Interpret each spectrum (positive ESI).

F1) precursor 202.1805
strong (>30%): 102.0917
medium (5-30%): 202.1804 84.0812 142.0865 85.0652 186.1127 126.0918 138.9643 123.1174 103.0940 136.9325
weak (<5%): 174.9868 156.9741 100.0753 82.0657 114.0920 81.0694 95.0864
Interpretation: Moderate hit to 4-Hydroxy-1-(2-hydroxyethyl)-2,2,6,6-tetramethylpiperidine, CC1(C)CC(O)CC(C)(C)N1CCO; C11H23NO2 as [M+H]+. The formula is firmer than the structure. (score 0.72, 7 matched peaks). Retention 0.3 min.
Fragment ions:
81.0694 C6H9+
84.0812 C5H10N+
85.0652 C5H9O+
95.0864 C7H11+
102.0917 C5H12NO+
123.1174 C9H15+ (loss of C2H9NO2)
202.1804 C11H24NO2+ (precursor)

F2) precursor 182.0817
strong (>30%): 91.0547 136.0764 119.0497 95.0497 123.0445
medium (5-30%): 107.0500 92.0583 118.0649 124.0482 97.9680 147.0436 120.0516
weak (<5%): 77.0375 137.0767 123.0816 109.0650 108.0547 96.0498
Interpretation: [M+H]+, C9H11NO3, NC(Cc1ccc(O)cc1)C(=O)O, Tyrosine [level 2]. Compound class: Carboxylic acids and derivatives. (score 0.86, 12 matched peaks). Retention 0.4 min.
Fragment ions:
91.0547 C7H7+ benzyl/tropylium
95.0497 C6H7O+ from *c1ccc(O)cc1
107.0500 C7H7O+ hydroxybenzyl
109.0650 C7H9O+ from *Cc1ccc(O)cc1
118.0649 C8H8N+ (loss of CH2O2 + H2O)
119.0497 C8H7O+ (loss of CH5NO2)
136.0764 C8H10NO+ tyrosine immonium
147.0436 C9H7O2+ (loss of H2O + NH3)

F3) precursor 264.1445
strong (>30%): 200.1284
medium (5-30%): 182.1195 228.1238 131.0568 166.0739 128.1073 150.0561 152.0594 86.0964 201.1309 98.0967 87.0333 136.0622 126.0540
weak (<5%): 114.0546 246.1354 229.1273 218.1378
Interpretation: C11H22NO6+; most likely C11H21NO6 as [M+H]+. No structure assigned. Class: Carboxylic acids and derivatives. Retention 0.4 min.
Chance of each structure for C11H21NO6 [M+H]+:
0.19 CC(C)CC(NCC(=O)C(O)C(O)CO)C(=O)O
0.16 CC(C)CC(NCC1(O)OCC(O)C1O)C(=O)O (in silico)
0.65 none of these
Fragment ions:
86.0964 C5H12N+
98.0967 C6H12N+
114.0546 C5H8NO2+
128.1073 C7H14NO+
136.0622 C4H10NO4+
150.0561 C8H8NO2+
182.1195 C10H16NO2+ (loss of CH6O4)
200.1284 C10H18NO3+ (loss of CH2O2 + H2O)
218.1378 C10H20NO4+ (loss of CH2O2)
228.1238 C11H18NO4+ (loss of 2 H2O)
246.1354 C11H20NO5+ (loss of H2O)

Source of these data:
Organism: Rhinoceros unicornis
Instrument: maXis
Study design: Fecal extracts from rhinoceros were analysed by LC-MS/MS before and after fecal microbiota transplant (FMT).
Run details: method: maXis C18 UHPLC positive; extract: methanol; material: feces
Project: SD Zoo - Rhino FMT - Maxis
